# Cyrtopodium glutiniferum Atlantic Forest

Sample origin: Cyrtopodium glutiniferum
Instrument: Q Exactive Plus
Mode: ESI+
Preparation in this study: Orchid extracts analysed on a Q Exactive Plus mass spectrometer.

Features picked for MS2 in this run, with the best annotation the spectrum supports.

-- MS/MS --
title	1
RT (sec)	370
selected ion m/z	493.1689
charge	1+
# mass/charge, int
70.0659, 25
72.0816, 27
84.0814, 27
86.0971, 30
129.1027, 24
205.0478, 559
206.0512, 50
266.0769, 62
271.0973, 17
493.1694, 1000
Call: Likely formula C22H30O11 ([M+Na]+, ion C22H30NaO11+). Confidence 0.93.
Annotated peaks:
  493.1694 C22H30NaO11+ precursor
  266.0769 C11H15NaO6+•
  205.0478 C9H10NaO4+
Ranked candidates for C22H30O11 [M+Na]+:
  COc1cc(C(O)C(CO)Oc2c(OC)cc(C(O)C(O)CO)cc2OC)cc(OC)c1O (in silico) (0.18)
  not listed (0.82)

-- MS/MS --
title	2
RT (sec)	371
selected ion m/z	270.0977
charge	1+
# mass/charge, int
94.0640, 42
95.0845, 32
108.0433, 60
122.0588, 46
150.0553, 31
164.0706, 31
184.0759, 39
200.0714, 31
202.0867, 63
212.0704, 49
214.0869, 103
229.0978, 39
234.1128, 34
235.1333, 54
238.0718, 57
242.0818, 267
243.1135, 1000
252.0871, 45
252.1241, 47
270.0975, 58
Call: Unassigned.

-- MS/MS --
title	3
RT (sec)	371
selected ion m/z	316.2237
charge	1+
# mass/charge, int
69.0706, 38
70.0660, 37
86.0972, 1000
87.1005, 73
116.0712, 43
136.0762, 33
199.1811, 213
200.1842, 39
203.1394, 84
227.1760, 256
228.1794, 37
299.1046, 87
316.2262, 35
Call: Likely formula C15H29N3O4 ([M+H]+, ion C15H30N3O4+). Confidence 0.97.
Annotated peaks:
  316.2262 C15H30N3O4+ precursor
  227.1760 C12H23N2O2+ loss of C3H7NO2
  203.1394 C9H19N2O3+
  199.1811 C11H23N2O+
  116.0712 C5H10NO2+
  86.0972 C5H12N+
Ranked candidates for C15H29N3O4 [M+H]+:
  Ile-Ile-Ala, CCC(C)C(N)C(=O)NC(C(=O)NC(C)C(=O)O)C(C)CC (0.08)
  Leu-Leu-Ala, CC(C)CC(N)C(=O)NC(CC(C)C)C(=O)NC(C)C(=O)O (0.06)
  Ile-Leu-Ala, CCC(C)C(N)C(=O)NC(CC(C)C)C(=O)NC(C)C(=O)O (0.06)
  Leu-Ile-Ala, CCC(C)C(NC(=O)C(N)CC(C)C)C(=O)NC(C)C(=O)O (0.05)
  not listed (0.75)

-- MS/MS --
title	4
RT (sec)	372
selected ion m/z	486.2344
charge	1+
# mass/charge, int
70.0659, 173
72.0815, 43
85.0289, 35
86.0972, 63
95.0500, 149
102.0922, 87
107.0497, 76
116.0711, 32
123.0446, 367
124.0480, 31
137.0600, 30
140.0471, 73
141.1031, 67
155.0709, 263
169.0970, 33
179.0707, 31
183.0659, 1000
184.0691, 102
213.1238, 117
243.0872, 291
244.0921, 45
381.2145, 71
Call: Likely formula C23H32O10 ([M+NH4]+, ion C23H36NO10+). Confidence 1.00.
Annotated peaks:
  381.2145 C17H33O9+
  243.0872 C11H15O6+
  183.0659 C9H11O4+
  155.0709 C8H11O3+
  123.0446 C7H7O2+
  107.0497 C7H7O+
  95.0500 C6H7O+

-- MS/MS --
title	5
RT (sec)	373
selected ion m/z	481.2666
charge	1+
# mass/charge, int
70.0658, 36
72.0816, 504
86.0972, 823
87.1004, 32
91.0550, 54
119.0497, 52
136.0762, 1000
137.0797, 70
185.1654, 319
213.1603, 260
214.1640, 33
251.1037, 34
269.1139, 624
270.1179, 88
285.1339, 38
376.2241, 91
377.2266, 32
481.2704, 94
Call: Likely formula C23H36N4O7 ([M+H]+, ion C23H37N4O7+). Confidence 0.99.
Annotated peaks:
  481.2704 C23H37N4O7+ precursor
  376.2241 C20H30N3O4+
  269.1139 C12H17N2O5+
  213.1603 C11H21N2O2+
  185.1654 C10H21N2O+
  136.0762 C8H10NO+
  119.0497 C8H7O+
  91.0550 C7H7+
  86.0972 C5H12N+
  72.0816 C4H10N+
Ranked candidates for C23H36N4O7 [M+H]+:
  CC(C)CC(N)C(=O)NC(C(=O)NC(Cc1ccc(O)cc1)C(=O)NC(CO)C(=O)O)C(C)C (0.06)
  CCC(C)C(NC(=O)C(N)C(C)C)C(=O)NC(Cc1ccc(O)cc1)C(=O)NC(CO)C(=O)O (in silico) (0.03)
  CCC(C)C(N)C(=O)NC(C(=O)NC(Cc1ccc(O)cc1)C(=O)NC(CO)C(=O)O)C(C)C (in silico) (0.03)
  not listed (0.88)

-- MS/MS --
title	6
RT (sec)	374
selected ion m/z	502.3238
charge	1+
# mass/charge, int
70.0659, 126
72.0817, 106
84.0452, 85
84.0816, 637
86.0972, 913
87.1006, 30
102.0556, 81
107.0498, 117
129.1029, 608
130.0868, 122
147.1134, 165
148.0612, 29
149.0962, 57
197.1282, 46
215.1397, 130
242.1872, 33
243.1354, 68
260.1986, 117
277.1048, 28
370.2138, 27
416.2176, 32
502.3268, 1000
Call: Likely formula C23H43N5O7 ([M+H]+, ion C23H44N5O7+). Class: Polypeptides. Confidence 0.96.
Annotated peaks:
  502.3268 C23H44N5O7+ precursor
  260.1986 C12H26N3O3+
  243.1354 C11H19N2O4+
  215.1397 C10H19N2O3+
  149.0962 C10H13O+
  147.1134 C6H15N2O2+
  130.0868 C6H12NO2+
  129.1029 C6H13N2O+
  107.0498 C7H7O+
  102.0556 C4H8NO2+
  86.0972 C5H12N+
  84.0816 C5H10N+
  84.0452 C4H6NO+
  72.0817 C4H10N+
  70.0659 C4H8N+

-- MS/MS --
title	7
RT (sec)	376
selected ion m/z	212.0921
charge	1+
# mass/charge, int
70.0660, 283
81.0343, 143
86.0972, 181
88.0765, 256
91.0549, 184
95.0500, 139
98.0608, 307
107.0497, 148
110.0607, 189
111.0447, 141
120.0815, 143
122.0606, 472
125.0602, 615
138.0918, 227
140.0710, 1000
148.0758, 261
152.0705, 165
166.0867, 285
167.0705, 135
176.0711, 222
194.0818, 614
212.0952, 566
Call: No confident match or formula.

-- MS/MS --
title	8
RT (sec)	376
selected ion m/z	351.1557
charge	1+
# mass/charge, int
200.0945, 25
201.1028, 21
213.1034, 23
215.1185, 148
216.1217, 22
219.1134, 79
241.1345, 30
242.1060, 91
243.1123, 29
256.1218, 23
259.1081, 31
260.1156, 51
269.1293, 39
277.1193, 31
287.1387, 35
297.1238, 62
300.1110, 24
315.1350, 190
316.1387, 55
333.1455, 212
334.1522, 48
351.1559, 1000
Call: Likely formula C17H22N2O6 ([M+H]+, ion C17H23N2O6+). Confidence 0.80.
Annotated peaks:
  351.1559 C17H23N2O6+ precursor
  333.1455 C17H21N2O5+ loss of H2O
  315.1350 C17H19N2O4+ loss of 2 H2O
  287.1387 C13H21NO6+•
  277.1193 C14H17N2O4+ loss of C3H6O2
  269.1293 C16H17N2O2+ loss of CH6O4
  256.1218 C15H16N2O2+•
  242.1060 C14H14N2O2+•
  241.1345 C15H17N2O+
  219.1134 C12H15N2O2+
  215.1185 C13H15N2O+
  213.1034 C13H13N2O+
  201.1028 C12H13N2O+
  200.0945 C12H12N2O+•

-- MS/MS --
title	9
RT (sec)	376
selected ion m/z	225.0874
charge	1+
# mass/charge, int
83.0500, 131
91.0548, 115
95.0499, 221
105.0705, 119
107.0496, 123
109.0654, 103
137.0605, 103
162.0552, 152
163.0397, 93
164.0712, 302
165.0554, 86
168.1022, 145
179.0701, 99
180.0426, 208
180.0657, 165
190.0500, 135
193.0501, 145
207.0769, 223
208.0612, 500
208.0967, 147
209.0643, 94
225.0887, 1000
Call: Likely formula C10H12N2O4 ([M+H]+, ion C10H13N2O4+). Confidence 0.71.
Annotated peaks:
  225.0887 C10H13N2O4+ precursor
  208.0612 C10H10NO4+ loss of NH3
  207.0769 C10H11N2O3+ loss of H2O
  190.0500 C10H8NO3+ loss of H2O + NH3
  180.0657 C9H10NO3+ loss of CH3NO
  180.0426 C9H8O4+•
  165.0554 C9H9O3+ loss of CH4N2O
  164.0712 C9H10NO2+ loss of CH3NO2
  163.0397 C9H7O3+ loss of CH6N2O
  162.0552 C9H8NO2+ loss of CH5NO2
  137.0605 C8H9O2+ loss of C2H4N2O2
  109.0654 C7H9O+
  107.0496 C7H7O+
  105.0705 C8H9+
  95.0499 C6H7O+
  91.0548 C7H7+
  83.0500 C5H7O+

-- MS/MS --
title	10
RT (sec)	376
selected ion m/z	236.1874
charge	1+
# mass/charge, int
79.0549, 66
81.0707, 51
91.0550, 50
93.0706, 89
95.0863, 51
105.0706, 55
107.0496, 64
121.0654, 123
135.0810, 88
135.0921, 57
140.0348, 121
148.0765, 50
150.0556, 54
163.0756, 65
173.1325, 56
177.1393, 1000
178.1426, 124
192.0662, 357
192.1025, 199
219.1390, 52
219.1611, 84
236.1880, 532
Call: Likely formula C12H21N5 ([M+H]+, ion C12H22N5+). Confidence 0.94.
Annotated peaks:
  236.1880 C12H22N5+ precursor
  219.1611 C12H19N4+ loss of NH3
  177.1393 C11H17N2+ loss of CH5N3
  135.0921 C8H11N2+
  105.0706 C8H9+
  95.0863 C7H11+
  93.0706 C7H9+
  91.0550 C7H7+
  81.0707 C6H9+
  79.0549 C6H7+

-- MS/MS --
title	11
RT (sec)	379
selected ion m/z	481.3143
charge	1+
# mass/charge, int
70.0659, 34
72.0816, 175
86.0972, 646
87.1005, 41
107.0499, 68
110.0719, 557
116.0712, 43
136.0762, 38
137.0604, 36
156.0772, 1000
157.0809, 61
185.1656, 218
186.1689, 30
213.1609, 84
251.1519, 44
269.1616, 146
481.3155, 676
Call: Likely formula C23H40N6O5 ([M+H]+, ion C23H41N6O5+). Class: Polypeptides. Confidence 0.99.
Annotated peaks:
  481.3155 C23H41N6O5+ precursor
  269.1616 C12H21N4O3+
  251.1519 C12H19N4O2+
  213.1609 C11H21N2O2+
  185.1656 C10H21N2O+
  156.0772 C6H10N3O2+
  116.0712 C5H10NO2+
  110.0719 C5H8N3+
  107.0499 C7H7O+
  86.0972 C5H12N+
  72.0816 C4H10N+

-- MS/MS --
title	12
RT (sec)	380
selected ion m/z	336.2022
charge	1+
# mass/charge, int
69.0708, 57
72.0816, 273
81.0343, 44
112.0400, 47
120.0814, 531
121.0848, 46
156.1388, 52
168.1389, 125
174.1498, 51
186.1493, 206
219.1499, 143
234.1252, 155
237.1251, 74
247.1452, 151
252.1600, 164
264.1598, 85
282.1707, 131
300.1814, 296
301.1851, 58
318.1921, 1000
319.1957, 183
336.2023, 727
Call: Likely formula C15H29NO7 ([M+H]+, ion C15H30NO7+). Confidence 0.96.
Annotated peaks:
  336.2023 C15H30NO7+ precursor
  318.1921 C15H28NO6+ loss of H2O
  300.1814 C15H26NO5+ loss of 2 H2O
  282.1707 C15H24NO4+ loss of 3 H2O
  252.1600 C14H22NO3+ loss of CH8O4
  186.1493 C10H20NO2+
  174.1498 C9H20NO2+
  168.1389 C10H18NO+
  156.1388 C9H18NO+
  120.0814 C8H10N+
  112.0400 C5H6NO2+
  81.0343 C5H5O+
  72.0816 C4H10N+
  69.0708 C5H9+

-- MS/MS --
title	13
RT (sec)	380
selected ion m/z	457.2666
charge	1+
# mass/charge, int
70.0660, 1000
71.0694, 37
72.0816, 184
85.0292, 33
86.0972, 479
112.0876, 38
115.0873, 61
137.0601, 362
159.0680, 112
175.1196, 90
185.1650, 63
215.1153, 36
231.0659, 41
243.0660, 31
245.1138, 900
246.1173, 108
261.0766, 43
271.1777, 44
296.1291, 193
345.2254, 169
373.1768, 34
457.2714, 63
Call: Likely formula C21H36N4O7 ([M+H]+, ion C21H37N4O7+). Confidence 0.99.
Annotated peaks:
  457.2714 C21H37N4O7+ precursor
  296.1291 C18H18NO3+
  271.1777 C12H23N4O3+
  245.1138 C10H17N2O5+
  231.0659 C13H11O4+
  185.1650 C10H21N2O+
  175.1196 C6H15N4O2+
  159.0680 C8H7N4+
  137.0601 C8H9O2+
  115.0873 C5H11N2O+
  86.0972 C5H12N+
  72.0816 C4H10N+
  70.0660 C4H8N+

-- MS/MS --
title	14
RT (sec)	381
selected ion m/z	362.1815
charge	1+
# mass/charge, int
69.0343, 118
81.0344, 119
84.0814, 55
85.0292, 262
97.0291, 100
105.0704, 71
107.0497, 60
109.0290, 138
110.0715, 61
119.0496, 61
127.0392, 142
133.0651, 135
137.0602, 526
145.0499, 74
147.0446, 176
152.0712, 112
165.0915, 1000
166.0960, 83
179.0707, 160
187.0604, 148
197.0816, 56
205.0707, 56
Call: The ion is C16H28NO8+. Confidence 1.00.
Annotated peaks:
  197.0816 C10H13O4+
  187.0604 C8H11O5+
  179.0707 C10H11O3+
  165.0915 C10H13O2+
  152.0712 C8H10NO2+
  147.0446 C9H7O2+
  145.0499 C6H9O4+
  137.0602 C8H9O2+
  133.0651 C9H9O+
  127.0392 C6H7O3+
  119.0496 C8H7O+
  109.0290 C6H5O2+
  107.0497 C7H7O+
  105.0704 C8H9+
  97.0291 C5H5O2+
  85.0292 C4H5O2+
  81.0344 C5H5O+
  69.0343 C4H5O+

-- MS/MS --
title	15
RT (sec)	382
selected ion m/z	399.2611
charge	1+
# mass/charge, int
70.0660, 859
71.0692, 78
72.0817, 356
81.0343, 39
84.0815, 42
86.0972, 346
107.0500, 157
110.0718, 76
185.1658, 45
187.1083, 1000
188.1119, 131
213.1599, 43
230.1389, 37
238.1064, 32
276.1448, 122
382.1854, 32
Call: Likely formula C19H34N4O5 ([M+H]+, ion C19H35N4O5+). Confidence 0.97.
Annotated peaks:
  187.1083 C8H15N2O3+
  185.1658 C10H21N2O+
  110.0718 C5H8N3+
  107.0500 C7H7O+
  86.0972 C5H12N+
  84.0815 C5H10N+
  72.0817 C4H10N+
  70.0660 C4H8N+
Ranked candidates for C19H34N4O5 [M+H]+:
  CC(C)CC(N)C(=O)NC(C(=O)N1CCCC1C(=O)NC(C)C(=O)O)C(C)C (in silico) (0.06)
  CCC(C)C(N)C(=O)NC(C(=O)N1CCCC1C(=O)NC(C)C(=O)O)C(C)C (in silico) (0.04)
  CCC(C)C(NC(=O)C(N)C(C)C)C(=O)N1CCCC1C(=O)NC(C)C(=O)O (in silico) (0.04)
  not listed (0.86)

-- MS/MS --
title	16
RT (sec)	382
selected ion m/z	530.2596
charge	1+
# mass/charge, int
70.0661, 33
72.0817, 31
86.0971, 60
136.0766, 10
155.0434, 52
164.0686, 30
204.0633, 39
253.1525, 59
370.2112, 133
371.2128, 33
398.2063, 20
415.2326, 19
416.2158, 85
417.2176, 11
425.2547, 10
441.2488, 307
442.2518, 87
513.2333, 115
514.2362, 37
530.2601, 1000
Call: Likely formula C24H37N5O7 ([M+Na]+, ion C24H37N5NaO7+). Class: Polypeptides. Confidence 1.00.
Annotated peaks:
  530.2601 C24H37N5NaO7+ precursor
  513.2333 C24H34N4NaO7+ loss of NH3
  441.2488 C22H34N4NaO4+ loss of C2H3NO3
  416.2158 C17H30N5O7+
  415.2326 C20H32N4NaO4+
  253.1525 C8H21N4O5+
  164.0686 C7H11NNaO2+
  155.0434 C4H8N2NaO3+
  86.0971 C5H12N+
  72.0817 C4H10N+
  70.0661 C4H8N+

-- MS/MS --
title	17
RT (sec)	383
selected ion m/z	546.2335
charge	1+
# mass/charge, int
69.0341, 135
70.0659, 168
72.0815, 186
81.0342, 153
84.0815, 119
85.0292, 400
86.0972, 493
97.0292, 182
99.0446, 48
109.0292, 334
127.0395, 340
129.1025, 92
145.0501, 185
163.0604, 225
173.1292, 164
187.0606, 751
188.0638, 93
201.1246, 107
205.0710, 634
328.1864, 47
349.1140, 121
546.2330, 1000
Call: Likely formula C24H37N5O7 ([M+K]+, ion C24H37KN5O7+). Class: Polypeptides. This ion alone may not settle the call. Confidence 0.91.
Annotated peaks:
  546.2330 C24H37KN5O7+ precursor
  349.1140 C10H22KN4O7+
  201.1246 C9H17N2O3+
  173.1292 C8H17N2O2+
  163.0604 C6H11O5+
  129.1025 C6H13N2O+
  109.0292 C6H5O2+
  99.0446 C5H7O2+
  97.0292 C5H5O2+
  86.0972 C5H12N+
  85.0292 C4H5O2+
  84.0815 C5H10N+
  81.0342 C5H5O+
  72.0815 C4H10N+
  70.0659 C4H8N+
  69.0341 C4H5O+

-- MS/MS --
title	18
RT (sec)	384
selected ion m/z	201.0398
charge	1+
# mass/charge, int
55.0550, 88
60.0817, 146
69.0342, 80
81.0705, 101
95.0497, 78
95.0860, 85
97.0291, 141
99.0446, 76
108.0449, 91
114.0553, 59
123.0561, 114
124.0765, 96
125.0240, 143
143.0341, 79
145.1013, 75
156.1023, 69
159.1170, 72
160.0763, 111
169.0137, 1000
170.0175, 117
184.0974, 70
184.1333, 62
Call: The ion is C8H9O6+. Confidence 0.96.
Annotated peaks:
  169.0137 C7H5O5+ loss of CH4O
  143.0341 C6H7O4+ loss of C2H2O2
  125.0240 C6H5O3+ loss of C2H4O3
  99.0446 C5H7O2+
  97.0291 C5H5O2+
  95.0497 C6H7O+
  69.0342 C4H5O+
  55.0550 C4H7+
Ranked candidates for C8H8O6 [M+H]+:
  COC(=O)C12COC(=O)C1COC2=O (0.38)
  COC(=O)c1c(O)cc(O)c(O)c1O (in silico) (0.03)
  not listed (0.59)

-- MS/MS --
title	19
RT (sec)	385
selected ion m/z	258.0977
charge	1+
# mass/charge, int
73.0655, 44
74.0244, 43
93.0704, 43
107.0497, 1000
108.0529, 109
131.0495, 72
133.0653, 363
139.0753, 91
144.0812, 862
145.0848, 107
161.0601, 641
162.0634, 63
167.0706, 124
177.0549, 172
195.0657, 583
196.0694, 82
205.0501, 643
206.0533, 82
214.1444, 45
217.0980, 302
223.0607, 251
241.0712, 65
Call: The ion is C11H16NO6+. Confidence 0.99.
Annotated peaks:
  241.0712 C11H13O6+ loss of NH3
  223.0607 C11H11O5+ loss of H2O + NH3
  205.0501 C11H9O4+ loss of 2 H2O + NH3
  195.0657 C10H11O4+ loss of CH5NO2
  177.0549 C10H9O3+ loss of CH7NO3
  167.0706 C9H11O3+ loss of C2H5NO3
  161.0601 C10H9O2+ loss of CH7NO4
  139.0753 C8H11O2+
  133.0653 C9H9O+
  131.0495 C9H7O+
  107.0497 C7H7O+
  93.0704 C7H9+
  73.0655 C4H9O+

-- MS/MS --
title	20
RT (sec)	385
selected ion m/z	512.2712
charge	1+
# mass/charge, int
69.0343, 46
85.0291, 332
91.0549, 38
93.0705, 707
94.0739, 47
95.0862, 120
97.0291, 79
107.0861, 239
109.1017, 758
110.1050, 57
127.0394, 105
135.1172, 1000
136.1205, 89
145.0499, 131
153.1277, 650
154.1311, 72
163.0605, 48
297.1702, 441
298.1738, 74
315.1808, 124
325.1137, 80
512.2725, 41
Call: Likely formula C22H38O12 ([M+NH4]+, ion C22H42NO12+). Class: Prenol lipids. Confidence 0.94.
Annotated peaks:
  512.2725 C22H42NO12+ precursor
  325.1137 C12H21O10+
  163.0605 C6H11O5+
  153.1277 C10H17O+
  145.0499 C6H9O4+
  135.1172 C10H15+
  127.0394 C6H7O3+
  109.1017 C8H13+
  107.0861 C8H11+
  97.0291 C5H5O2+
  95.0862 C7H11+
  93.0705 C7H9+
  85.0291 C4H5O2+
  69.0343 C4H5O+

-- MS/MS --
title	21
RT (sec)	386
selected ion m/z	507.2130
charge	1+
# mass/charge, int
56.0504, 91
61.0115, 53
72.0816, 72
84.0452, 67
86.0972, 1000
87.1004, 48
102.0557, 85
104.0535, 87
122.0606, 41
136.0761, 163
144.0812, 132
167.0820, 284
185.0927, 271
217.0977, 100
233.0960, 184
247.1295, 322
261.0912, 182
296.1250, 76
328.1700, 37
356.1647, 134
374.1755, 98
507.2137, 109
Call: Likely formula C20H34N4O9S ([M+H]+, ion C20H35N4O9S+). Confidence 1.00.
Annotated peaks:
  507.2137 C20H35N4O9S+ precursor
  374.1755 C16H28N3O5S+
  356.1647 C16H26N3O4S+
  296.1250 C13H18N3O5+
  261.0912 C10H17N2O4S+
  247.1295 C10H19N2O5+
  217.0977 C12H13N2O2+
  185.0927 C8H13N2O3+
  167.0820 C8H11N2O2+
  144.0812 C10H10N+
  136.0761 C8H10NO+
  122.0606 C7H8NO+
  104.0535 C4H10NS+
  102.0557 C4H8NO2+
  86.0972 C5H12N+
  84.0452 C4H6NO+
  72.0816 C4H10N+
  61.0115 C2H5S+
  56.0504 C3H6N+

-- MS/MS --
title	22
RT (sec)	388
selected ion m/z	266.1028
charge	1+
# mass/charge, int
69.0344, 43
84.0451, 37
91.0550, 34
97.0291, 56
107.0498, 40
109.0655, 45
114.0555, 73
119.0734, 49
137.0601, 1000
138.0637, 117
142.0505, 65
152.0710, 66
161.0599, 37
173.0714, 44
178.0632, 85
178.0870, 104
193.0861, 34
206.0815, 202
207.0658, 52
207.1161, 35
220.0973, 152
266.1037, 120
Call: The ion is C13H16NO5+. Confidence 0.99.
Annotated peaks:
  266.1037 C13H16NO5+ precursor
  220.0973 C12H14NO3+ loss of CH2O2
  207.0658 C11H11O4+ loss of C2H5NO
  206.0815 C11H12NO3+ loss of C2H4O2
  178.0870 C10H12NO2+ loss of C3H4O3
  152.0710 C8H10NO2+
  142.0505 C6H8NO3+
  137.0601 C8H9O2+
  114.0555 C5H8NO2+
  109.0655 C7H9O+
  97.0291 C5H5O2+
  69.0344 C4H5O+

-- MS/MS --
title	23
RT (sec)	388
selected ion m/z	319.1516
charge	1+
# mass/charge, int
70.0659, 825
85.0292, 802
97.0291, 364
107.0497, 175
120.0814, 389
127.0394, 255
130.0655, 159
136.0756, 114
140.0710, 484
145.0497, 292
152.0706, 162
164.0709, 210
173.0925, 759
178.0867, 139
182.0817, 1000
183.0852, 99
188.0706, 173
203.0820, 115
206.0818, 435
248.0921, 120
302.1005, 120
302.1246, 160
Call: Likely formula C13H19NO7 ([M+NH4]+, ion C13H23N2O7+). Confidence 0.97.
Annotated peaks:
  302.1246 C13H20NO7+ loss of NH3
  248.0921 C13H14NO4+ loss of H9NO3
  206.0818 C11H12NO3+
  203.0820 C11H11N2O2+
  182.0817 C9H12NO3+
  178.0867 C10H12NO2+
  173.0925 C7H13N2O3+
  164.0709 C9H10NO2+
  152.0706 C8H10NO2+
  145.0497 C6H9O4+
  140.0710 C7H10NO2+
  136.0756 C8H10NO+
  130.0655 C9H8N+
  127.0394 C6H7O3+
  120.0814 C8H10N+
  107.0497 C7H7O+
  97.0291 C5H5O2+
  85.0292 C4H5O2+
  70.0659 C4H8N+

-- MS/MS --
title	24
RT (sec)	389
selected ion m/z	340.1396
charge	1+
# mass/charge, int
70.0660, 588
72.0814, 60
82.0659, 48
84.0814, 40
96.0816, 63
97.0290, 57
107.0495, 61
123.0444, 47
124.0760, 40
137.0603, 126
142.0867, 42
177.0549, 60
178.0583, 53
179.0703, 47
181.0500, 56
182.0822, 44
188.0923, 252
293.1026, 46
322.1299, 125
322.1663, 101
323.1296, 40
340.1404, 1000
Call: The ion is C16H22NO7+. Confidence 0.94.
Annotated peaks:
  340.1404 C16H22NO7+ precursor
  322.1299 C16H20NO6+ loss of H2O
  293.1026 C15H17O6+ loss of CH5NO
  188.0923 C8H14NO4+
  182.0822 C9H12NO3+
  181.0500 C9H9O4+
  179.0703 C10H11O3+
  177.0549 C10H9O3+
  142.0867 C7H12NO2+
  137.0603 C8H9O2+
  124.0760 C7H10NO+
  123.0444 C7H7O2+
  107.0495 C7H7O+
  97.0290 C5H5O2+
  96.0816 C6H10N+
  84.0814 C5H10N+
  82.0659 C5H8N+
  72.0814 C4H10N+
  70.0660 C4H8N+

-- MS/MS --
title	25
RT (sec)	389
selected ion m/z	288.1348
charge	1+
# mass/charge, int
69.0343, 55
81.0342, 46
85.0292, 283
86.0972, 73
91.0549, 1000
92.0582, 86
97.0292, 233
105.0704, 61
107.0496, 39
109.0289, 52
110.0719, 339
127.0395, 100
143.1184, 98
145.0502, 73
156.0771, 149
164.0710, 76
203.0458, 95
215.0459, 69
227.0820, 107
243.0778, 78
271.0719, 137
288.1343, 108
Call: The ion is C15H18N3O3+. Confidence 0.97.
Annotated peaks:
  288.1343 C15H18N3O3+ precursor
  243.0778 C13H11N2O3+ loss of C2H7N
  227.0820 C13H11N2O2+ loss of C2H7NO
  215.0459 C11H7N2O3+ loss of C4H11N
  203.0458 C10H7N2O3+ loss of C5H11N
  164.0710 C9H10NO2+
  156.0771 C6H10N3O2+
  127.0395 C6H7O3+
  110.0719 C5H8N3+
  109.0289 C6H5O2+
  105.0704 C8H9+
  97.0292 C5H5O2+
  91.0549 C7H7+
  86.0972 C5H12N+
  85.0292 C4H5O2+
  81.0342 C5H5O+
  69.0343 C4H5O+
